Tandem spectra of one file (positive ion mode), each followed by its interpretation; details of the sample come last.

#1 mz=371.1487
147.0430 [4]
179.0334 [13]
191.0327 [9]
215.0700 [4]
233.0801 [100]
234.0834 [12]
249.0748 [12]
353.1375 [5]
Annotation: Ion C21H23O6+, likely [M+H]+ of C21H22O6; structure open. Confidence 0.99. Retention 364 s.
Assigned peaks: 147.0430 = C9H7O2+ | 179.0334 = C9H7O4+ | 191.0327 = C10H7O4+ | 215.0700 = C13H11O3+ | 233.0801 = C13H13O4+ | 249.0748 = C13H13O5+ | 353.1375 = C21H21O5+ loss of H2O

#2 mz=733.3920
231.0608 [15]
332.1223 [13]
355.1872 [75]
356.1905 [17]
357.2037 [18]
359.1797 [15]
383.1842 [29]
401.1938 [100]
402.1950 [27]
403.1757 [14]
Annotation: Unassigned. Retention 361 s.

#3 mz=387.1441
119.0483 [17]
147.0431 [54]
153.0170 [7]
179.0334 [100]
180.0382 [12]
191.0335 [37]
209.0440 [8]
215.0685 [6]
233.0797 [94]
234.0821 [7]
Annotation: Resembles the [M+H]+ spectrum of 1-[3-[(2R)-2-hydroperoxy-3-methylbut-3-enyl]-2-hydroxy-4-methoxyphenyl]-3-(4-hydroxyphenyl)prop-2-en-1-one (C=C(C)C(Cc1c(OC)ccc(C(=O)C=Cc2ccc(O)cc2)c1O)OO, m/z 371.1489); the precursor differs by +O. Likely C21H22O7, observed as [M+H]+. The formula is firmer than the structure. Retention 357 s.
Assigned peaks: 119.0483 = C8H7O+ | 147.0431 = C9H7O2+ | 153.0170 = C7H5O4+ | 179.0334 = C9H7O4+ | 191.0335 = C10H7O4+ | 209.0440 = C10H9O5+ | 215.0685 = C13H11O3+ | 233.0797 = C13H13O4+

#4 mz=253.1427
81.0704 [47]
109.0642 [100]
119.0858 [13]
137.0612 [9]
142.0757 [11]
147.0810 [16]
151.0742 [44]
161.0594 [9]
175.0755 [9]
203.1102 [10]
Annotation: Composition C14H21O4+; not identified further. Confidence 1.00. Retention 363 s.
Assigned peaks: 81.0704 = C6H9+ | 109.0642 = C7H9O+ | 119.0858 = C9H11+ | 147.0810 = C10H11O+ | 151.0742 = C9H11O2+ | 175.0755 = C11H11O2+ loss of C3H10O2

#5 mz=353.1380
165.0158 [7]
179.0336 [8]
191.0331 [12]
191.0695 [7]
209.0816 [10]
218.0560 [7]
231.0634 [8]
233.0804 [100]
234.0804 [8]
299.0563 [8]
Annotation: Composition C21H21O5+; not identified further. Confidence 0.98. Retention 365 s.
Structure candidates for C21H20O5 [M+H]+, most likely first: Xanthohumol C, COc1cc2c(c(O)c1C(=O)C=Cc1ccc(O)cc1)C=CC(C)(C)O2, p=0.08 | Cc1c(O)c2c(c(C(=O)C=Cc3ccc(O)cc3)c1O)OC(C)(C)C=C2, p=0.05 | Citrunobin, COc1cc(O)c(C(=O)C=Cc2ccc(O)cc2)c2c1C=CC(C)(C)O2, p=0.05 | C=C(C)C=Cc1c(O)cc(OC)c2c1OC(c1ccc(O)cc1)CC2=O, p=0.04 | none of these, p=0.78
Assigned peaks: 179.0336 = C9H7O4+ | 191.0331 = C10H7O4+ | 191.0695 = C11H11O3+ | 209.0816 = C11H13O4+ | 231.0634 = C13H11O4+ | 233.0804 = C13H13O4+

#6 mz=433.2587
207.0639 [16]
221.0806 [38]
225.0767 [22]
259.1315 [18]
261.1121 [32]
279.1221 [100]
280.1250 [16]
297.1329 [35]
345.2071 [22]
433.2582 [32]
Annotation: Ion C25H37O6+, likely [M+H]+ of C25H36O6; structure open. Confidence 0.80. Retention 368 s.
Assigned peaks: 207.0639 = C11H11O4+ | 221.0806 = C12H13O4+ | 259.1315 = C16H19O3+ | 261.1121 = C15H17O4+ | 279.1221 = C15H19O5+ | 297.1329 = C15H21O6+ | 345.2071 = C21H29O4+ loss of C4H8O2 | 433.2582 = C25H37O6+ (precursor)

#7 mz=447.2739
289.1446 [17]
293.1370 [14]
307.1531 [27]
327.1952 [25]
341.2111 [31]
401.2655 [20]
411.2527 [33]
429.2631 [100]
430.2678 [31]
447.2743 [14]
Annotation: Composition C26H39O6+; not identified further. Confidence 0.98. Retention 353 s.
Assigned peaks: 289.1446 = C17H21O4+ | 293.1370 = C16H21O5+ | 307.1531 = C17H23O5+ | 327.1952 = C21H27O3+ | 341.2111 = C22H29O3+ | 401.2655 = C25H37O4+ loss of CH2O2 | 411.2527 = C26H35O4+ loss of 2 H2O | 429.2631 = C26H37O5+ loss of H2O | 447.2743 = C26H39O6+ (precursor)

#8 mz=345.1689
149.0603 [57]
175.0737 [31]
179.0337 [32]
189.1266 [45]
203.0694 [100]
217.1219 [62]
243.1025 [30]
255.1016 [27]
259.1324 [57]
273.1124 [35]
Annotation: Composition C20H25O5+; not identified further. Confidence 0.94. Retention 369 s.
Assigned peaks: 149.0603 = C9H9O2+ | 175.0737 = C11H11O2+ | 179.0337 = C9H7O4+ | 189.1266 = C13H17O+ | 203.0694 = C12H11O3+ | 217.1219 = C14H17O2+ | 243.1025 = C15H15O3+ | 255.1016 = C16H15O3+ loss of C4H10O2 | 259.1324 = C16H19O3+ loss of C4H6O2 | 273.1124 = C16H17O4+ loss of C4H8O

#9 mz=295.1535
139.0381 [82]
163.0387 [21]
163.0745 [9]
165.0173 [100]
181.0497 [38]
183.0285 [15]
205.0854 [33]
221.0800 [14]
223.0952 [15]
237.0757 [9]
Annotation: Ion C16H23O5+, likely [M+H]+ of C16H22O5; structure open. Confidence 0.84. Retention 352 s.
Assigned peaks: 139.0381 = C7H7O3+ | 163.0387 = C9H7O3+ | 163.0745 = C10H11O2+ | 165.0173 = C8H5O4+ | 181.0497 = C9H9O4+ | 183.0285 = C8H7O5+ | 205.0854 = C12H13O3+ loss of C4H10O2 | 221.0800 = C12H13O4+ loss of C4H10O | 223.0952 = C12H15O4+ loss of C4H8O | 237.0757 = C12H13O5+ loss of C4H10

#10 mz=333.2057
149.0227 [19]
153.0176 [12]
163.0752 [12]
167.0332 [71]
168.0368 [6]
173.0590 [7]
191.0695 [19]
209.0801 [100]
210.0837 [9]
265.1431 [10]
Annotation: Ion C20H29O4+, likely [M+H]+ of C20H28O4; structure open. Confidence 0.96. Retention 358 s.
Structure candidates for C20H28O4 [M+H]+, most likely first: Hulupone, CC(C)=CCC1(CC=C(C)C)C(=O)C(O)=C(C(=O)CC(C)C)C1=O, p=0.11 | CCC(C)C(=O)C1=C(O)C(=O)C(CC=C(C)C)(CC=C(C)C)C1=O, p=0.09 | none of these, p=0.80
Assigned peaks: 149.0227 = C8H5O3+ | 153.0176 = C7H5O4+ | 163.0752 = C10H11O2+ | 167.0332 = C8H7O4+ | 173.0590 = C11H9O2+ | 191.0695 = C11H11O3+ | 209.0801 = C11H13O4+ | 265.1431 = C15H21O4+ loss of C5H8

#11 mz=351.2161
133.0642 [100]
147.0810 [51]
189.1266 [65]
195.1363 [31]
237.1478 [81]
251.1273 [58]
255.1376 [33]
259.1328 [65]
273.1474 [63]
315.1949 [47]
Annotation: Ion C20H31O5+, likely [M+H]+ of C20H30O5; structure open. Confidence 0.92. Retention 350 s.
Assigned peaks: 133.0642 = C9H9O+ | 147.0810 = C10H11O+ | 189.1266 = C13H17O+ | 195.1363 = C12H19O2+ | 237.1478 = C14H21O3+ | 251.1273 = C14H19O4+ | 255.1376 = C17H19O2+ loss of C3H12O3 | 273.1474 = C17H21O3+ loss of C3H10O2 | 315.1949 = C20H27O3+ loss of 2 H2O

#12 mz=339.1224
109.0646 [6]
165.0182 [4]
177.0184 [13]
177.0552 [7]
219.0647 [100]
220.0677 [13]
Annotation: Ion C20H19O5+, likely [M+H]+ of C20H18O5; structure open. Confidence 0.99. Retention 368 s.
Structure candidates for C20H18O5 [M+H]+, most likely first: CC1(C)C=Cc2c(cc(O)c(C(=O)C=Cc3ccc(O)cc3)c2O)O1, p=0.08 | CC1(C)C=Cc2c(cc(O)c3c2OC(c2ccc(O)cc2)CC3=O)O1, p=0.04 | none of these, p=0.88
Assigned peaks: 109.0646 = C7H9O+ | 165.0182 = C8H5O4+ | 177.0184 = C9H5O4+ | 177.0552 = C10H9O3+ | 219.0647 = C12H11O4+

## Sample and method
Source given for the study: food metagenome
Acquired on: maXis
Method: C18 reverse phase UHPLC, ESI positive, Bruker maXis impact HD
Food category: food_source_plant
Extract: ethanol-water (19:1)
Setting: solid material, frozen
Material: Grain_mixtures_zoo_foods_other_plant
Dataset: GFOP - Food - Beverage - Data set 1
